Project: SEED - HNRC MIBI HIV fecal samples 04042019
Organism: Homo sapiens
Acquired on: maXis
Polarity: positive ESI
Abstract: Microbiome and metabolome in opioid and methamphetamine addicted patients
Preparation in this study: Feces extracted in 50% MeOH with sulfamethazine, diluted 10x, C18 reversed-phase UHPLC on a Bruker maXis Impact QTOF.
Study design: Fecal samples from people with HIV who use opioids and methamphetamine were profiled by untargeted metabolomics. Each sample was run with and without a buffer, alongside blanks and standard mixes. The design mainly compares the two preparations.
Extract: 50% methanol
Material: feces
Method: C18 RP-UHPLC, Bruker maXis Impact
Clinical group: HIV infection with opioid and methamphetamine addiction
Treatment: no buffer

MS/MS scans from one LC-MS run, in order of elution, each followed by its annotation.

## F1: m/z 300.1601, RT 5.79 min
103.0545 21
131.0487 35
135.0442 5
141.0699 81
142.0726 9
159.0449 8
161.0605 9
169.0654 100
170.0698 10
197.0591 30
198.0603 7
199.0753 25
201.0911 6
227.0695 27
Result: The ion is C18H22NO3+.
Peaks: 227.0695: C14H11O3+; 201.0911: C13H13O2+; 199.0753: C13H11O2+; 197.0591: C13H9O2+; 169.0654: C12H9O+; 161.0605: C10H9O2+; 159.0449: C10H7O2+; 141.0699: C11H9+; 135.0442: C8H7O2+; 131.0487: C9H7O+; 103.0545: C8H7+

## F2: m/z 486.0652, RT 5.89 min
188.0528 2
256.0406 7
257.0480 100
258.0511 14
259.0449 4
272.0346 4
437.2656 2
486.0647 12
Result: The ion is C21H19F3NO5S2+.
Peaks: 486.0647: precursor; 257.0480: C11H13O5S+

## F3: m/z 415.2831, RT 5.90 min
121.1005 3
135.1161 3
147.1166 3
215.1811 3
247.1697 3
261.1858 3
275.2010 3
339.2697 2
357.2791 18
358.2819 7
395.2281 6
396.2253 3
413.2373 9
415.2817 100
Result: [M+Na]+ of C24H40O4: ChenoDeoxyCholic acid, CC(CCC(=O)O)C1CCC2C3C(O)CC4CC(O)CCC4(C)C3CCC12C, or an isomer much like it. Class: Steroids and steroid derivatives.
Peaks: 415.2817: precursor; 357.2791: C24H37O2+; 275.2010: C18H27O2+; 261.1858: C17H25O2+; 247.1697: C16H23O2+; 147.1166: C11H15+; 135.1161: C10H15+; 121.1005: C9H13+
Chance of each structure for C24H40O4 [M+Na]+: Deoxycholic acid, CC(CCC(=O)O)C1CCC2C3CCC4CC(O)CCC4(C)C3CC(O)C12C 30%; ChenoDeoxyCholic acid, CC(CCC(=O)O)C1CCC2C3C(O)CC4CC(O)CCC4(C)C3CCC12C 6%; CC(CCC(=O)O)C1CCC2C3CCC4CC(O)CCC4(C)C3C(O)CC12C 5%; Hyodeoxycholic acid, CC(CCC(=O)O)C1CCC2C3CC(O)C4CC(O)CCC4(C)C3CCC12C 3%; none of these 56%

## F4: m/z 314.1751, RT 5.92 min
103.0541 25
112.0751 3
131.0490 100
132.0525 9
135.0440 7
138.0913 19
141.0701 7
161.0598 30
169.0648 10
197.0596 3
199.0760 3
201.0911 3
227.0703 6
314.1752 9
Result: The ion is C19H24NO3+. Class: Benzodioxoles.
Peaks: 314.1752: precursor; 227.0703: C14H11O3+; 169.0648: C12H9O+; 161.0598: C10H9O2+; 141.0701: C11H9+; 138.0913: C8H12NO+; 135.0440: C8H7O2+; 131.0490: C9H7O+; 103.0541: C8H7+

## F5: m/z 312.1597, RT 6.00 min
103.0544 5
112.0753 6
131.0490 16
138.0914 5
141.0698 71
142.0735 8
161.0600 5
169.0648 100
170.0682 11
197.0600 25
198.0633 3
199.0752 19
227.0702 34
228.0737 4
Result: The ion is C19H22NO3+. Class: Benzodioxoles.
Peaks: 227.0702: C14H11O3+; 199.0752: C13H11O2+; 197.0600: C13H9O2+; 169.0648: C12H9O+; 161.0600: C10H9O2+; 141.0698: C11H9+; 138.0914: C8H12NO+; 131.0490: C9H7O+; 112.0753: C6H10NO+; 103.0544: C8H7+

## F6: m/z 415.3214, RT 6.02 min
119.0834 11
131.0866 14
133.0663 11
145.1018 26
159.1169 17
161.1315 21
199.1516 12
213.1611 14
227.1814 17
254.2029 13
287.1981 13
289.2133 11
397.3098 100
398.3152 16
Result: Ion formula probably C27H43O3+. May be an in-source fragment.
Peaks: 397.3098: C27H41O2+; 254.2029: C19H26+•; 161.1315: C12H17+; 159.1169: C12H15+; 145.1018: C11H13+

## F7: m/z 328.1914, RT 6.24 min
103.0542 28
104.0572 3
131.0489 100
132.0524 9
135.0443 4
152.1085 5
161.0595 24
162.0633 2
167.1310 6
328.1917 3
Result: The ion is C20H26NO3+. Class: Benzodioxoles.
Peaks: 328.1917: precursor; 161.0595: C10H9O2+; 131.0489: C9H7O+; 103.0542: C8H7+

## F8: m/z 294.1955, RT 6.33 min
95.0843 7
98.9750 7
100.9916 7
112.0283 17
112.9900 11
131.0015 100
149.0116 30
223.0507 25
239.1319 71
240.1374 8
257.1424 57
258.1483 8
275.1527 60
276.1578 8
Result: No confident match or formula.

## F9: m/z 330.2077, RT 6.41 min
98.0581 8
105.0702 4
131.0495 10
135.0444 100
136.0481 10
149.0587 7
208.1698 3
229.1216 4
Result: The ion is C20H28NO3+.
Peaks: 229.1216: C15H17O2+; 149.0587: C9H9O2+; 135.0444: C8H7O2+; 131.0495: C9H7O+; 105.0702: C8H9+

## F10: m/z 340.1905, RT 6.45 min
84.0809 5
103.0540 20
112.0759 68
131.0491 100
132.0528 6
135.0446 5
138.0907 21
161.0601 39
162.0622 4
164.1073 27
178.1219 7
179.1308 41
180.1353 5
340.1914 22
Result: The ion is C21H26NO3+. Class: Benzodioxoles.
Peaks: 340.1914: precursor; 179.1308: C11H17NO+•; 178.1219: C11H16NO+; 164.1073: C10H14NO+; 161.0601: C10H9O2+; 138.0907: C8H12NO+; 135.0446: C8H7O2+; 131.0491: C9H7O+; 112.0759: C6H10NO+; 103.0540: C8H7+; 84.0809: C5H10N+

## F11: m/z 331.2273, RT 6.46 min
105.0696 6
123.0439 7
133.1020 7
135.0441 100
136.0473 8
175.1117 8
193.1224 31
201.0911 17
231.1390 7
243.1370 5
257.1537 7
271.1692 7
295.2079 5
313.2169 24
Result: The ion is C21H31O3+.
Peaks: 313.2169: C21H29O2+; 271.1692: C18H23O2+; 257.1537: C17H21O2+; 243.1370: C16H19O2+; 201.0911: C13H13O2+; 193.1224: C12H17O2+; 175.1117: C12H15O+; 135.0441: C8H7O2+; 133.1020: C10H13+; 123.0439: C7H7O2+; 105.0696: C8H9+

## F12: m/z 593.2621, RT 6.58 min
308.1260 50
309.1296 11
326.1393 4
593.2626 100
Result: The ion is C34H38N2NaO6+.
Peaks: 593.2626: precursor; 326.1393: C19H20NO4+; 308.1260: C17H19NNaO3+

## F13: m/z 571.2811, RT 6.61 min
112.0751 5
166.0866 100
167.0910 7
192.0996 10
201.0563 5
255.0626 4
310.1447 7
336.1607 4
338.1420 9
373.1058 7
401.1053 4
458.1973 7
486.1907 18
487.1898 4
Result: Ion C34H39N2O6+, likely [M+H]+ of C34H38N2O6; structure open. Class: Benzodioxoles.
Peaks: 486.1907: C29H28NO6+; 458.1973: C28H28NO5+; 373.1058: C23H17O5+; 310.1447: C19H20NO3+; 166.0866: C9H12NO2+; 112.0751: C6H10NO+
Chance of each structure for C34H38N2O6 [M+H]+: O=C(C1C=CC(c2ccc3c(c2)OCO3)C(C=Cc2ccc3c(c2)OCO3)C1C(=O)N1CCCCC1)N1CCCCC1 10%; O=C(C1C(C=Cc2ccc3c(c2)OCO3)C(C=Cc2ccc3c(c2)OCO3)C1C(=O)N1CCCCC1)N1CCCCC1 10%; O=C(C1C=CC(c2ccc3c(c2)OCO3)C(C(=O)N2CCCCC2)C1C=Cc1ccc2c(c1)OCO2)N1CCCCC1 5%; O=C(C1C(C=CC=Cc2ccc3c(c2)OCO3)C(c2ccc3c(c2)OCO3)C1C(=O)N1CCCCC1)N1CCCCC1 (in silico) 3%; none of these 72%

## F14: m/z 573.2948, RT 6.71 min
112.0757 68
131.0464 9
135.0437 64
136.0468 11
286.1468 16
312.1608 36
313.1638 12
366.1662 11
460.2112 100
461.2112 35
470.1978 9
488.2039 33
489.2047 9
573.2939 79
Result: Ion C34H41N2O6+, likely [M+H]+ of C34H40N2O6; structure open. Class: Benzodioxoles.
Peaks: 573.2939: precursor; 461.2112: C32H29O3+; 460.2112: C28H30NO5+; 286.1468: C20H18N2+•; 135.0437: C8H7O2+; 112.0757: C6H10NO+
Chance of each structure for C34H40N2O6 [M+H]+: O=C(C1C=CC(c2ccc3c(c2)OCO3)C(C(=O)N2CCCCC2)C1CCc1ccc2c(c1)OCO2)N1CCCCC1 27%; O=C(C=CC1C(CCc2ccc3c(c2)OCO3)C(C(=O)N2CCCCC2)C1c1ccc2c(c1)OCO2)N1CCCCC1 6%; O=C(C1C=CC(c2ccc3c(c2)OCO3)C(CCc2ccc3c(c2)OCO3)C1C(=O)N1CCCCC1)N1CCCCC1 (in silico) 5%; none of these 62%

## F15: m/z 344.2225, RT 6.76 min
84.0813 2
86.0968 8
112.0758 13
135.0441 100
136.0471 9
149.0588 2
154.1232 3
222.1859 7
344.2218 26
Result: Neutral formula C21H29NO3 ([M+H]+); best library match Piperolein B, SMILES O=C(CCCCCCC=Cc1ccc2c(c1)OCO2)N1CCCCC1. Belongs to Benzodioxoles.
Peaks: 344.2218: precursor; 222.1859: C14H24NO+; 154.1232: C9H16NO+; 135.0441: C8H7O2+; 112.0758: C6H10NO+; 86.0968: C5H12N+; 84.0813: C5H10N+ tetrahydropyridinium (piperidine type)

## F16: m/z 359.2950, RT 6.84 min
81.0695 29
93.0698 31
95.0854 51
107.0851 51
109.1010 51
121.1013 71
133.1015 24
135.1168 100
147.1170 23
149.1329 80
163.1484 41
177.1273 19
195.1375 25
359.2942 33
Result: The ion is C24H39O2+. Class: Steroids and steroid derivatives.
Peaks: 359.2942: precursor; 195.1375: C12H19O2+; 177.1273: C12H17O+; 163.1484: C12H19+; 149.1329: C11H17+; 147.1170: C11H15+; 135.1168: C10H15+; 133.1015: C10H13+; 121.1013: C9H13+; 109.1010: C8H13+; 107.0851: C8H11+; 95.0854: C7H11+; 93.0698: C7H9+; 81.0695: C6H9+

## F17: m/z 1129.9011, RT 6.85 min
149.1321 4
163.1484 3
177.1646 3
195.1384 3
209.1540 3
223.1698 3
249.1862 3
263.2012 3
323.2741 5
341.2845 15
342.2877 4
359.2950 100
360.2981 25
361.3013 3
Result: No annotation.

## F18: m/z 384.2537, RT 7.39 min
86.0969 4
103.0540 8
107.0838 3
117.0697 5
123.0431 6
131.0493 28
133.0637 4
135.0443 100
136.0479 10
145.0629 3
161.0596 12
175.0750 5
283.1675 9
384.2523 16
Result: guineensine, C24H33NO3, [M+H]+, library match (level 2). SMILES CC(C)CNC(=O)C=CC=CCCCCCCC=Cc1ccc2c(c1)OCO2 Branching and double-bond position are not determined by this spectrum.
Peaks: 384.2523: precursor; 175.0750: C11H11O2+; 161.0596: C10H9O2+; 135.0443: C8H7O2+; 131.0493: C9H7O+; 123.0431: C7H7O2+; 117.0697: C9H9+; 103.0540: C8H7+; 86.0969: C5H12N+

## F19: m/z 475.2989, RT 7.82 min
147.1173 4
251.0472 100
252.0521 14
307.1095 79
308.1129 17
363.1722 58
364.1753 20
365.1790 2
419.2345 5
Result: Ion C28H44O4P+, likely [M+H]+ of C28H43O4P; structure open. Class: Organic phosphoric acids and derivatives.
Peaks: 419.2345: C24H36O4P+; 363.1722: C20H28O4P+; 307.1095: C16H20O4P+; 251.0472: C12H12O4P+
Chance of each structure for C28H43O4P [M+H]+: bis(2,4-ditert-butylphenyl) hydrogen phosphate, CC(C)(C)c1ccc(OP(=O)(O)Oc2ccc(C(C)(C)C)cc2C(C)(C)C)c(C(C)(C)C)c1 30%; bis(2,6-ditert-butylphenyl) hydrogen phosphate, CC(C)(C)c1cccc(C(C)(C)C)c1OP(=O)(O)Oc1c(C(C)(C)C)cccc1C(C)(C)C 7%; CC(C)(C)CC(C)(C)c1ccc(OP(=O)(O)Oc2ccc(C(C)(C)CC(C)(C)C)cc2)cc1 4%; bis(3,5-ditert-butylphenyl) hydrogen phosphate, CC(C)(C)c1cc(OP(=O)(O)Oc2cc(C(C)(C)C)cc(C(C)(C)C)c2)cc(C(C)(C)C)c1 3%; none of these 56%
